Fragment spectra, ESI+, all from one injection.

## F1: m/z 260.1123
90.0547:31[C3H8NO2+] 94.0646:31[C6H8N+] 100.0753:39[C5H10NO+] 122.0595:52[C7H8NO+] 125.0590:36[C7H9O2+] 130.0858:42[C6H12NO2+] 136.0751:54[C8H10NO+] 150.0541:34[C8H8NO2+] 152.0699:214[C8H10NO2+] 154.0856:113[C8H12NO2+] 160.0961:86[C7H14NO3+] 164.0700:40[C9H10NO2+ (C2H8O4 lost)] 180.0647:32[C9H10NO3+ (C2H8O3 lost)] 182.0803:139[C9H12NO3+ (C2H6O3 lost)] 186.0754:59[C8H12NO4+ (C3H6O2 lost)] 200.0908:81[C9H14NO4+ (C2H4O2 lost)] 210.0754:43[C10H12NO4+ (CH6O2 lost)] 212.0906:51[C10H14NO4+ (CH4O2 lost)] 214.1064:327[C10H16NO4+ (CH2O2 lost)] 224.0905:118[C11H14NO4+ (2 H2O lost)] 242.1006:50 260.1110:999[precursor]
Annotation: Ion C11H18NO6+, likely [M+H]+ of C11H17NO6; structure open. Class: Carboxylic acids and derivatives. RT 127 s.

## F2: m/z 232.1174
83.0488:393[C5H7O+] 84.0440:884[C4H6NO+] 85.0281:398[C4H5O2+] 86.0596:174[C4H8NO+] 98.0596:755[C5H8NO+] 99.0072:447[C4H3O3+] 104.0702:328[C4H10NO2+] 110.0597:180[C6H8NO+] 111.0436:985[C6H7O2+] 113.0592:275[C6H9O2+] 126.0544:467[C6H8NO2+] 128.0700:250[C6H10NO2+] 129.0541:421[C6H9O3+] 140.0700:999[C7H10NO2+ (C3H8O3 lost)] 141.0541:325[C7H9O3+ (C3H9NO2 lost)] 172.0960:267[C8H14NO3+ (C2H4O2 lost)] 182.0804:212[C9H12NO3+ (CH6O2 lost)] 196.0957:182[C10H14NO3+ (2 H2O lost)] 200.0907:175[C9H14NO4+ (CH4O lost)] 214.0704:178 214.1060:237[C10H16NO4+ (H2O lost)] 232.1161:554[precursor]
Annotation: Ion formula C10H18NO5+; adduct and structure open. RT 128 s.

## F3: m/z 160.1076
55.9345:162 56.9349:94 59.0491:144[C3H7O+] 72.9368:44 85.0644:108[C5H9O+ (CH5N3O lost)] 86.0596:137[C4H8NO+ (C2H6N2O lost)] 90.9472:68 101.0592:999[C5H9O2+ (CH5N3 lost)] 113.9632:97 118.0857:102[C5H12NO2+ (CH2N2 lost)] 125.9603:44 128.0812:67[C5H10N3O+ (CH4O lost)] 128.9500:35 129.9523:83 131.9736:96 135.9447:34 136.9448:41 146.9605:51 147.9625:137 153.9552:63 154.9563:65 160.1073:515[precursor]
Annotation: Ion C6H14N3O2+, likely [M+H]+ of C6H13N3O2; structure open. Class: Carboxylic acids and derivatives. RT 129 s.
Chance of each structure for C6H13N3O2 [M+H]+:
- Guanidinobutyric acid methyl ester, COC(=O)CCCNC(=N)N 0.10
- other 0.90

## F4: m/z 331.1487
84.0439:17[C4H6NO+] 84.0803:16[C5H10N+] 86.0595:13[C4H8NO+] 110.0596:15[C6H8NO+] 128.0699:15[C6H10NO2+] 134.0593:20[C8H8NO+] 135.0435:15[C8H7O2+] 138.0539:13[C7H8NO2+] 168.0644:16[C8H10NO3+] 194.0809:20[C10H12NO3+] 197.0914:12[C9H13N2O3+] 209.0917:28[C10H13N2O3+] 256.1039:158[C11H16N2O5+•] 257.1118:116[C11H17N2O5+ (C3H6O2 lost)] 271.1275:14[C12H19N2O5+ (C2H4O2 lost)] 272.1359:15 284.0980:17 285.1068:73[C12H17N2O6+ (C2H6O lost)] 295.1268:27 313.1388:20[C14H21N2O6+ (H2O lost)] 316.1246:226[C13H20N2O7+•] 331.1483:999[precursor]
Annotation: Ion C14H23N2O7+, likely [M+H]+ of C14H22N2O7; structure open. RT 130 s.

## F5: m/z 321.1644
60.0442:91[C2H6NO+] 82.0646:71[C5H8N+] 84.0439:130[C4H6NO+] 85.0277:91[C4H5O2+] 86.0596:94[C4H8NO+] 110.0594:91[C6H8NO+] 126.0543:91[C6H8NO2+] 128.0699:95[C6H10NO2+] 134.0594:222[C8H8NO+] 135.0433:71[C8H7O2+] 152.0697:118[C8H10NO2+] 168.0648:104[C8H10NO3+] 193.0963:100[C10H13N2O2+] 194.0801:243[C10H12NO3+] 212.0901:107 235.1060:102 253.1161:97 271.1274:218[C12H19N2O5+ (CH6O2 lost)] 285.1432:83[C13H21N2O5+ (2 H2O lost)] 289.1385:186[C12H21N2O6+ (CH4O lost)] 303.1547:228[C13H23N2O6+ (H2O lost)] 321.1634:999[precursor]
Annotation: Ion C13H25N2O7+, likely [M+H]+ of C13H24N2O7; structure open. RT 130 s.

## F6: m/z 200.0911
80.0491:159[C5H6N+] 81.0331:157[C5H5O+] 84.0439:369[C4H6NO+] 96.0438:158[C5H6NO+] 98.0595:730[C5H8NO+] 108.0438:482[C6H6NO+ (C3H8O3 lost)] 109.0278:319[C6H5O2+ (C3H9NO2 lost)] 110.0596:129[C6H8NO+ (C3H6O3 lost)] 111.0434:141[C6H7O2+ (C3H7NO2 lost)] 112.0751:273[C6H10NO+ (C3H4O3 lost)] 126.0543:868[C6H8NO2+ (C3H6O2 lost)] 138.0542:228[C7H8NO2+ (C2H6O2 lost)] 140.0698:812[C7H10NO2+ (C2H4O2 lost)] 141.0555:218 144.9575:286 150.0904:278 158.0804:999[C7H12NO3+ (C2H2O lost)] 162.9680:303 168.1012:299 182.0802:665[C9H12NO3+ (H2O lost)] 182.1161:237 200.0899:480[precursor]
Annotation: Ion formula C9H14NO4+; adduct and structure open. Possibly formed in the source. Co-elutes with F2, which gives this ion as a fragment: possibly formed in the source. RT 130 s.

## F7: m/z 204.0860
72.0441:113[C3H6NO+] 82.0648:114[C5H8N+] 83.0487:111[C5H7O+] 84.0440:492[C4H6NO+] 86.0596:130[C4H8NO+] 90.9471:103 96.0437:127[C5H6NO+] 98.0595:235[C5H8NO+] 110.0595:103[C6H8NO+ (C2H6O4 lost)] 111.0435:141[C6H7O2+ (C2H7NO3 lost)] 123.9449:150 126.0544:772[C6H8NO2+ (C2H6O3 lost)] 128.0700:176[C6H10NO2+ (C2H4O3 lost)] 138.0543:999[C7H8NO2+ (CH6O3 lost)] 144.0648:520[C6H10NO3+ (C2H4O2 lost)] 149.9602:539 156.1011:137 167.9707:556 168.0647:197[C8H10NO3+ (2 H2O lost)] 186.0755:167[C8H12NO4+ (H2O lost)] 186.1115:176 204.0851:181[precursor]
Annotation: Ion formula C8H14NO5+; adduct and structure open. RT 132 s.

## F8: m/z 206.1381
69.0697:84[C5H9+] 71.0489:160[C4H7O+] 74.0597:572[C3H8NO+] 84.0804:87[C5H10N+] 86.0960:541[C5H12N+] 88.0754:119[C4H10NO+] 97.0643:248[C6H9O+] 98.0595:132[C5H8NO+] 99.0435:895[C5H7O2+] 102.0544:82[C4H8NO2+] 112.0751:176[C6H10NO+ (C3H10O3 lost)] 113.0590:87[C6H9O2+ (C3H11NO2 lost)] 114.0544:149 118.0856:666[C5H12NO2+ (C4H8O2 lost)] 132.1012:190[C6H14NO2+ (C3H6O2 lost)] 142.9886:118 143.9921:189 152.0560:90 156.0648:124 156.1011:90[C8H14NO2+ (CH6O2 lost)] 174.1116:349[C8H16NO3+ (CH4O lost)] 206.1369:999[precursor]
Annotation: Ion formula C9H20NO4+; adduct and structure open. RT 135 s.

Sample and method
Source given for the study: environmental samples
Material: algae extract 15% in marine DOM
Method: laboratory 16
Extract: PPL solid-phase extraction
Project: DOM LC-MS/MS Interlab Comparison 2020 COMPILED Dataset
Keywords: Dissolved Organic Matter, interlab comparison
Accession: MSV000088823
